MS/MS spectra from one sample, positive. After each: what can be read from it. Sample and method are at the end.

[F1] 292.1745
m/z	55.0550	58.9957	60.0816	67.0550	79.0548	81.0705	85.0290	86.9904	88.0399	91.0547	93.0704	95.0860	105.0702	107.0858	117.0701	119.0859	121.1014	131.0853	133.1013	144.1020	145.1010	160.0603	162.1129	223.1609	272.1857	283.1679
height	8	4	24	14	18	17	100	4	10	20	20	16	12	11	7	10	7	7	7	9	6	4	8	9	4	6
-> acylcarnitine; CAR 6:0;O2; C13H25NO6; [M+H]+. Retention 5.6 min.
Fragment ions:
- 55.0550 = C4H7+
- 60.0816 = C3H10N+
- 67.0550 = C5H7+
- 79.0548 = C6H7+
- 81.0705 = C6H9+
- 85.0290 = C4H5O2+
- 88.0399 = C3H6NO2+
- 91.0547 = C7H7+
- 93.0704 = C7H9+
- 95.0860 = C7H11+
- 105.0702 = C8H9+
- 107.0858 = C8H11+
- 117.0701 = C9H9+
- 119.0859 = C9H11+
- 121.1014 = C9H13+
- 131.0853 = C10H11+
- 133.1013 = C10H13+
- 144.1020 = C7H14NO2+
- 145.1010 = C11H13+
- 160.0603 = C6H10NO4+
- 162.1129 = C7H16NO3+

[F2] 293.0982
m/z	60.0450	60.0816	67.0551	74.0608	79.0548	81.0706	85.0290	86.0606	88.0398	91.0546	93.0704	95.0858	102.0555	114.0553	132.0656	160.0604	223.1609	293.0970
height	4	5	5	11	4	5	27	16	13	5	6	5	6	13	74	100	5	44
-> The ion is C10H17N2O8+. Likely class: Carboxylic acids and derivatives. Retention 5.6 min.
Fragment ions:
- 60.0450 = C2H6NO+
- 60.0816 = C3H10N+
- 67.0551 = C5H7+
- 74.0608 = C3H8NO+
- 79.0548 = C6H7+
- 81.0706 = C6H9+
- 85.0290 = C4H5O2+
- 86.0606 = C4H8NO+
- 88.0398 = C3H6NO2+
- 91.0546 = C7H7+
- 93.0704 = C7H9+
- 95.0858 = C7H11+
- 102.0555 = C4H8NO2+
- 114.0553 = C5H8NO2+
- 132.0656 = C5H10NO3+
- 160.0604 = C6H10NO4+
- 293.0970 = C10H17N2O8+ (precursor)

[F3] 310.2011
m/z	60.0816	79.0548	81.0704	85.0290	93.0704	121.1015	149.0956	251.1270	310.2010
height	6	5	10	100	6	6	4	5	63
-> The ion is C17H28NO4+. Likely class: Fatty Acyls. Retention 5.7 min.
Fragment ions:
- 60.0816 = C3H10N+
- 79.0548 = C6H7+
- 81.0704 = C6H9+
- 85.0290 = C4H5O2+
- 93.0704 = C7H9+
- 121.1015 = C9H13+
- 310.2010 = C17H28NO4+ (precursor)

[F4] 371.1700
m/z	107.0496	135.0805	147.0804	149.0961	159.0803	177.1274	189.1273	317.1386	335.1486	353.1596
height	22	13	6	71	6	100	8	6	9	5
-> Likely formula C18H26O8 ([M+H]+, ion C18H27O8+). Retention 5.7 min.
Fragment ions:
- 107.0496 = C7H7O+
- 135.0805 = C9H11O+
- 147.0804 = C10H11O+
- 149.0961 = C10H13O+
- 159.0803 = C11H11O+
- 177.1274 = C12H17O+
- 189.1273 = C13H17O+
- 317.1386 = C18H21O5+ (loss of 3 H2O)
- 353.1596 = C18H25O7+ (loss of H2O)

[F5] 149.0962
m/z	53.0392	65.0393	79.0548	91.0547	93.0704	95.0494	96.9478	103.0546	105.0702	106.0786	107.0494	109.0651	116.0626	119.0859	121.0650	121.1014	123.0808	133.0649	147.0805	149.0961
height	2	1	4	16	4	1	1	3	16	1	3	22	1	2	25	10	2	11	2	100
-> The ion is C10H13O+. Retention 5.7 min.
Fragment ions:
- 53.0392 = C4H5+ (loss of C6H8O)
- 65.0393 = C5H5+ (loss of C5H8O)
- 79.0548 = C6H7+ (loss of C4H6O)
- 91.0547 = C7H7+ (loss of C3H6O)
- 93.0704 = C7H9+ (loss of C3H4O)
- 95.0494 = C6H7O+ (loss of C4H6)
- 103.0546 = C8H7+ (loss of C2H6O)
- 105.0702 = C8H9+ (loss of C2H4O)
- 107.0494 = C7H7O+ (loss of C3H6)
- 109.0651 = C7H9O+ (loss of C3H4)
- 119.0859 = C9H11+ (loss of CH2O)
- 121.0650 = C8H9O+ (loss of C2H4)
- 121.1014 = C9H13+ (loss of CO)
- 123.0808 = C8H11O+ (loss of C2H2)
- 133.0649 = C9H9O+ (loss of CH4)
- 149.0961 = C10H13O+ (precursor)

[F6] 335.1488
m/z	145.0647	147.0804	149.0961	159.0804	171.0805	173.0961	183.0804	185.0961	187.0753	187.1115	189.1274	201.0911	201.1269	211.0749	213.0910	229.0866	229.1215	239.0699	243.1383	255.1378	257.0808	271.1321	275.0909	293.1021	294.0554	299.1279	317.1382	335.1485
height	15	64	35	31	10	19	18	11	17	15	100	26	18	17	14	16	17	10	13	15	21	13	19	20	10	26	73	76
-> The ion is C18H23O6+. Retention 5.7 min.
Fragment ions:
- 145.0647 = C10H9O+
- 147.0804 = C10H11O+
- 149.0961 = C10H13O+
- 159.0804 = C11H11O+
- 171.0805 = C12H11O+
- 173.0961 = C12H13O+
- 183.0804 = C13H11O+
- 185.0961 = C13H13O+
- 187.0753 = C12H11O2+
- 187.1115 = C13H15O+
- 189.1274 = C13H17O+
- 201.0911 = C13H13O2+
- 213.0910 = C14H13O2+
- 229.0866 = C14H13O3+
- 243.1383 = C16H19O2+ (loss of C2H4O4)
- 257.0808 = C15H13O4+ (loss of C3H10O2)
- 293.1021 = C15H17O6+ (loss of C3H6)
- 299.1279 = C18H19O4+ (loss of 2 H2O)
- 335.1485 = C18H23O6+ (precursor)

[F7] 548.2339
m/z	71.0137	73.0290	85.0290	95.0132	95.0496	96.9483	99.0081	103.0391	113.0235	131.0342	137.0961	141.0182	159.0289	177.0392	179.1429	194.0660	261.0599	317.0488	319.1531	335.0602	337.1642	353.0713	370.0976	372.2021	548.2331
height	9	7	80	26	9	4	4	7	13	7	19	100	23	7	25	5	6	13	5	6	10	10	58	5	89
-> Likely formula C24H34O13 ([M+NH4]+, ion C24H38NO13+). Likely class: Organooxygen compounds. Retention 5.8 min.
Fragment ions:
- 71.0137 = C3H3O2+
- 73.0290 = C3H5O2+
- 85.0290 = C4H5O2+
- 95.0132 = C5H3O2+
- 95.0496 = C6H7O+
- 99.0081 = C4H3O3+
- 103.0391 = C4H7O3+
- 113.0235 = C5H5O3+
- 131.0342 = C5H7O4+
- 137.0961 = C9H13O+
- 141.0182 = C6H5O4+
- 159.0289 = C6H7O5+
- 177.0392 = C6H9O6+
- 179.1429 = C12H19O+
- 194.0660 = C6H12NO6+
- 372.2021 = C18H30NO7+
- 548.2331 = C24H38NO13+ (precursor)

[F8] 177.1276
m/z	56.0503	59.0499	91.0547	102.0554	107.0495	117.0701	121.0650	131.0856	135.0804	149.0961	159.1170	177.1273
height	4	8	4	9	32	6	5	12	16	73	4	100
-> The ion is C12H17O+. Retention 5.8 min.
Fragment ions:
- 59.0499 = C3H7O+
- 91.0547 = C7H7+ (loss of C5H10O)
- 107.0495 = C7H7O+ (loss of C5H10)
- 117.0701 = C9H9+ (loss of C3H8O)
- 121.0650 = C8H9O+ (loss of C4H8)
- 131.0856 = C10H11+ (loss of C2H6O)
- 135.0804 = C9H11O+ (loss of C3H6)
- 149.0961 = C10H13O+ (loss of C2H4)
- 159.1170 = C12H15+ (loss of H2O)
- 177.1273 = C12H17O+ (precursor)

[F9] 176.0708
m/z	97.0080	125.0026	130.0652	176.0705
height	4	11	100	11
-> Likely formula C10H9NO2 ([M+H]+, ion C10H10NO2+). Likely class: Indoles and derivatives. Retention 5.9 min.
Fragment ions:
- 130.0652 = C9H8N+ (loss of CH2O2)
- 176.0705 = C10H10NO2+ (precursor)
Candidates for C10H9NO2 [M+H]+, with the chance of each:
- Indole-3-acetic acid, O=C(O)Cc1c[nH]c2ccccc12, p=50%
- other, p=50%

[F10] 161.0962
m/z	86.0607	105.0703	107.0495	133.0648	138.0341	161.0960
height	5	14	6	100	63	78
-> The ion is C11H13O+. Retention 5.9 min.
Fragment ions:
- 105.0703 = C8H9+ (loss of C3H4O)
- 107.0495 = C7H7O+ (loss of C4H6)
- 133.0648 = C9H9O+ (loss of C2H4)
- 161.0960 = C11H13O+ (precursor)

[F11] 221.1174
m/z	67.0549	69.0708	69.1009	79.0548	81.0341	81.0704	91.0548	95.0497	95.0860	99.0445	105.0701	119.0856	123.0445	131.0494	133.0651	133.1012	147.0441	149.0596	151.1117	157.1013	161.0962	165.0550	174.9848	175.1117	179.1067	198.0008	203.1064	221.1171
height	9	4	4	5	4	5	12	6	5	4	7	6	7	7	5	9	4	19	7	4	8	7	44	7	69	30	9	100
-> The ion is C13H17O3+. Retention 6.0 min.
Fragment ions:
- 67.0549 = C5H7+
- 69.0708 = C5H9+
- 79.0548 = C6H7+
- 81.0341 = C5H5O+
- 81.0704 = C6H9+
- 91.0548 = C7H7+
- 95.0497 = C6H7O+
- 95.0860 = C7H11+
- 99.0445 = C5H7O2+
- 105.0701 = C8H9+
- 119.0856 = C9H11+
- 123.0445 = C7H7O2+ (loss of C6H10O)
- 131.0494 = C9H7O+ (loss of C4H10O2)
- 133.0651 = C9H9O+ (loss of C4H8O2)
- 133.1012 = C10H13+ (loss of C3H4O3)
- 147.0441 = C9H7O2+ (loss of C4H10O)
- 149.0596 = C9H9O2+ (loss of C4H8O)
- 151.1117 = C10H15O+ (loss of C3H2O2)
- 157.1013 = C12H13+ (loss of CH2O2 + H2O)
- 161.0962 = C11H13O+ (loss of C2H4O2)
- 165.0550 = C9H9O3+ (loss of C4H8)
- 175.1117 = C12H15O+ (loss of CH2O2)
- 179.1067 = C11H15O2+ (loss of C2H2O)
- 203.1064 = C13H15O2+ (loss of H2O)
- 221.1171 = C13H17O3+ (precursor)
Candidates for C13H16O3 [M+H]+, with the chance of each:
- CC(C)=CCOC(=O)Cc1ccc(O)cc1, p=7%
- 1-(5-Acetyl-2-hydroxyphenyl)-3-methylbutan-1-one, CC(=O)c1ccc(O)c(C(=O)CC(C)C)c1, p=3%
- other, p=90%

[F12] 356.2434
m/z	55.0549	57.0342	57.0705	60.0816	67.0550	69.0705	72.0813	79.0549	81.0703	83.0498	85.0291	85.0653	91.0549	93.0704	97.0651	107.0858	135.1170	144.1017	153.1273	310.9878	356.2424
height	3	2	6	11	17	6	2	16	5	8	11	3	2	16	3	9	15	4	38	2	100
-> Likely formula C19H33NO5 ([M+H]+, ion C19H34NO5+). Retention 6.0 min.
Fragment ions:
- 55.0549 = C4H7+
- 57.0342 = C3H5O+
- 57.0705 = C4H9+
- 60.0816 = C3H10N+
- 67.0550 = C5H7+
- 69.0705 = C5H9+
- 72.0813 = C4H10N+
- 79.0549 = C6H7+
- 81.0703 = C6H9+
- 83.0498 = C5H7O+
- 85.0291 = C4H5O2+
- 85.0653 = C5H9O+
- 91.0549 = C7H7+
- 93.0704 = C7H9+
- 97.0651 = C6H9O+
- 107.0858 = C8H11+
- 135.1170 = C10H15+
- 144.1017 = C7H14NO2+
- 153.1273 = C10H17O+
- 356.2424 = C19H34NO5+ (precursor)

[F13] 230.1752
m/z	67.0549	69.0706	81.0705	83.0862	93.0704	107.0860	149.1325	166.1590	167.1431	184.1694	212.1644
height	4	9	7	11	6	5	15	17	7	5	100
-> Likely formula C12H23NO3 ([M+H]+, ion C12H24NO3+). Likely class: Fatty Acyls. Retention 6.1 min.
Fragment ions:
- 67.0549 = C5H7+
- 69.0706 = C5H9+
- 81.0705 = C6H9+
- 83.0862 = C6H11+
- 93.0704 = C7H9+
- 107.0860 = C8H11+
- 149.1325 = C11H17+ (loss of CH7NO3)
- 166.1590 = C11H20N+ (loss of CH2O2 + H2O)
- 167.1431 = C11H19O+ (loss of CH5NO2)
- 184.1694 = C11H22NO+ (loss of CH2O2)
- 212.1644 = C12H22NO2+ (loss of H2O)
Candidates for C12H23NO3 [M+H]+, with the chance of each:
- 12-amino-12-oxododecanoic acid, NC(=O)CCCCCCCCCCC(=O)O (in silico), p=21%
- other, p=79%

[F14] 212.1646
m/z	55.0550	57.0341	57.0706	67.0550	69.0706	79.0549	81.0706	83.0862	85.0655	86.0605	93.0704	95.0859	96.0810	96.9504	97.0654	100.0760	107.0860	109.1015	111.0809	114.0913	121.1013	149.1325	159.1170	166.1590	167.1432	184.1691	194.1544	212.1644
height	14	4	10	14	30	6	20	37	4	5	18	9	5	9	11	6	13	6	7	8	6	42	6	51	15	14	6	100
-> The ion is C12H22NO2+. Retention 6.1 min.
Fragment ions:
- 55.0550 = C4H7+
- 57.0341 = C3H5O+
- 57.0706 = C4H9+
- 67.0550 = C5H7+
- 69.0706 = C5H9+
- 79.0549 = C6H7+
- 81.0706 = C6H9+
- 83.0862 = C6H11+
- 85.0655 = C5H9O+
- 86.0605 = C4H8NO+
- 93.0704 = C7H9+
- 95.0859 = C7H11+
- 96.0810 = C6H10N+
- 97.0654 = C6H9O+
- 100.0760 = C5H10NO+
- 107.0860 = C8H11+
- 109.1015 = C8H13+
- 111.0809 = C7H11O+
- 114.0913 = C6H12NO+ (loss of C6H10O)
- 121.1013 = C9H13+ (loss of C3H9NO2)
- 149.1325 = C11H17+ (loss of CH5NO2)
- 159.1170 = C12H15+ (loss of 2 H2O + NH3)
- 166.1590 = C11H20N+ (loss of CH2O2)
- 167.1432 = C11H19O+ (loss of CH3NO)
- 194.1544 = C12H20NO+ (loss of H2O)
- 212.1644 = C12H22NO2+ (precursor)
Candidates, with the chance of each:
- azacyclotridecane-2,13-dione, O=C1CCCCCCCCCCC(=O)N1 as [M+H]+, p=16%
- 12-amino-12-oxododecanoic acid, NC(=O)CCCCCCCCCCC(=O)O as [M+H-H2O]+ (in silico), p=9%
- other, p=75%

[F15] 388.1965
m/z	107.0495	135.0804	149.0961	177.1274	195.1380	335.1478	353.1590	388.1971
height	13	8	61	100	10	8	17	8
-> Likely formula C18H26O8 ([M+NH4]+, ion C18H30NO8+). Retention 6.2 min.
Fragment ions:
- 107.0495 = C7H7O+
- 135.0804 = C9H11O+
- 149.0961 = C10H13O+
- 177.1274 = C12H17O+
- 195.1380 = C12H19O2+
- 388.1971 = C18H30NO8+ (precursor)

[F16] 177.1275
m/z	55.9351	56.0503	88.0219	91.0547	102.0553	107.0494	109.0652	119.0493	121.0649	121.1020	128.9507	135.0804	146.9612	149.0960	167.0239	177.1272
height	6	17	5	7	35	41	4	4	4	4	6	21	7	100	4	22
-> The ion is C12H17O+. Retention 6.2 min.
Fragment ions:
- 91.0547 = C7H7+ (loss of C5H10O)
- 107.0494 = C7H7O+ (loss of C5H10)
- 109.0652 = C7H9O+ (loss of C5H8)
- 119.0493 = C8H7O+ (loss of C4H10)
- 121.0649 = C8H9O+ (loss of C4H8)
- 121.1020 = C9H13+ (loss of C3H4O)
- 135.0804 = C9H11O+ (loss of C3H6)
- 149.0960 = C10H13O+ (loss of C2H4)
- 177.1272 = C12H17O+ (precursor)

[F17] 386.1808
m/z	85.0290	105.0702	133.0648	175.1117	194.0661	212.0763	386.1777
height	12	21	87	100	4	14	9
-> Likely formula C18H24O8 ([M+NH4]+, ion C18H28NO8+). Retention 6.2 min.
Fragment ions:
- 85.0290 = C4H5O2+
- 105.0702 = C8H9+
- 133.0648 = C9H9O+
- 175.1117 = C12H15O+
- 194.0661 = C6H12NO6+
- 212.0763 = C6H14NO7+
- 386.1777 = C18H28NO8+ (precursor)

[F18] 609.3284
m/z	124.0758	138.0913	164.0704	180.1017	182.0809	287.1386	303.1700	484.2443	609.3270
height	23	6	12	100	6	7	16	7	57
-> Likely formula C33H44N4O7 ([M+H]+, ion C33H45N4O7+). Likely class: Tetrapyrroles and derivatives. Retention 6.2 min.
Fragment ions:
- 124.0758 = C7H10NO+
- 138.0913 = C8H12NO+
- 164.0704 = C9H10NO2+
- 180.1017 = C10H14NO2+
- 182.0809 = C9H12NO3+
- 484.2443 = C26H34N3O6+
- 609.3270 = C33H45N4O7+ (precursor)
Candidates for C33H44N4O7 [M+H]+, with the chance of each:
- CCC1=C(C)C(Cc2[nH]c(Cc3[nH]c(CC4NC(=O)C(C)=C4CCO)c(C)c3CCC(=O)O)c(CCC(=O)O)c2C)NC1=O, p=30%
- CC=C1C(=O)NC(Cc2[nH]c(Cc3[nH]c(=CC4NC(=O)C(C)C4CC)c(=CO)c3CCC(=O)O)c(CCC(=O)O)c2C)C1C, p=5%
- other, p=65%

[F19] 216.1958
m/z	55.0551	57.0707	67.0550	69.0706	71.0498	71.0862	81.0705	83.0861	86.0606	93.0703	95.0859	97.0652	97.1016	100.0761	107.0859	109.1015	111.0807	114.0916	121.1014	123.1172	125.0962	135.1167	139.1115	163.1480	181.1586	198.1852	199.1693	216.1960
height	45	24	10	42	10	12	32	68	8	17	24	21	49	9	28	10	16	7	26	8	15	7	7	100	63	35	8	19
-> The ion is C12H26NO2+. Likely class: Fatty Acyls. Retention 6.3 min.
Fragment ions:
- 55.0551 = C4H7+
- 57.0707 = C4H9+
- 67.0550 = C5H7+
- 69.0706 = C5H9+
- 71.0498 = C4H7O+
- 71.0862 = C5H11+
- 81.0705 = C6H9+
- 83.0861 = C6H11+
- 86.0606 = C4H8NO+
- 93.0703 = C7H9+
- 95.0859 = C7H11+
- 97.0652 = C6H9O+
- 97.1016 = C7H13+
- 100.0761 = C5H10NO+
- 107.0859 = C8H11+
- 109.1015 = C8H13+
- 111.0807 = C7H11O+
- 114.0916 = C6H12NO+
- 121.1014 = C9H13+ (loss of C3H13NO2)
- 123.1172 = C9H15+ (loss of C3H11NO2)
- 135.1167 = C10H15+ (loss of C2H11NO2)
- 139.1115 = C9H15O+ (loss of C3H11NO)
- 163.1480 = C12H19+ (loss of 2 H2O + NH3)
- 181.1586 = C12H21O+ (loss of H2O + NH3)
- 198.1852 = C12H24NO+ (loss of H2O)
- 199.1693 = C12H23O2+ (loss of NH3)
- 216.1960 = C12H26NO2+ (precursor)

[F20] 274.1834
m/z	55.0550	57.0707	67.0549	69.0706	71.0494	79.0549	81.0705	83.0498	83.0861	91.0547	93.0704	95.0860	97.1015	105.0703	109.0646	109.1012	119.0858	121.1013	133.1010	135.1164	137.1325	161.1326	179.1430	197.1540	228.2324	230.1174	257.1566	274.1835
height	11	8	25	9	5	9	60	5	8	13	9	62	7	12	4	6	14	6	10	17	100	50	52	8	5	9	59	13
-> The ion is C14H28NO2S+. Retention 6.3 min.
Fragment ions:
- 55.0550 = C4H7+
- 57.0707 = C4H9+
- 67.0549 = C5H7+
- 69.0706 = C5H9+
- 71.0494 = C4H7O+
- 79.0549 = C6H7+
- 81.0705 = C6H9+
- 83.0498 = C5H7O+
- 83.0861 = C6H11+
- 91.0547 = C7H7+
- 93.0704 = C7H9+
- 95.0860 = C7H11+
- 97.1015 = C7H13+
- 105.0703 = C8H9+
- 109.0646 = C7H9O+
- 109.1012 = C8H13+
- 119.0858 = C9H11+
- 121.1013 = C9H13+
- 133.1010 = C10H13+
- 135.1164 = C10H15+
- 137.1325 = C10H17+
- 161.1326 = C12H17+
- 179.1430 = C12H19O+ (loss of C2H9NOS)
- 197.1540 = C12H21O2+ (loss of C2H7NS)
- 274.1835 = C14H28NO2S+ (precursor)

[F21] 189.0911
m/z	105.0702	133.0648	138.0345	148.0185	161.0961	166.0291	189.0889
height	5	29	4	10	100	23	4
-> The ion is C12H13O2+. Retention 6.3 min.
Fragment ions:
- 105.0702 = C8H9+ (loss of C4H4O2)
- 133.0648 = C9H9O+ (loss of C3H4O)
- 161.0961 = C11H13O+ (loss of CO)

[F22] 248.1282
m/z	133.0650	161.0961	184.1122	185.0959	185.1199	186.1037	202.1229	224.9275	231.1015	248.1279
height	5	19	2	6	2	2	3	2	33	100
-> The ion is C14H18NO3+. Retention 6.3 min.
Fragment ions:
- 133.0650 = C9H9O+
- 161.0961 = C11H13O+ (loss of C3H5NO2)
- 184.1122 = C13H14N+ (loss of CH2O2 + H2O)
- 185.0959 = C13H13O+ (loss of CH5NO2)
- 202.1229 = C13H16NO+ (loss of CH2O2)
- 231.1015 = C14H15O3+ (loss of NH3)
- 248.1279 = C14H18NO3+ (precursor)

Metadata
Organism or sample type: Homo sapiens
Study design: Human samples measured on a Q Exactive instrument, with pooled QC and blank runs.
Run details: method: Q Exactive
Dataset: data grenoble-08-06-2020-blabla
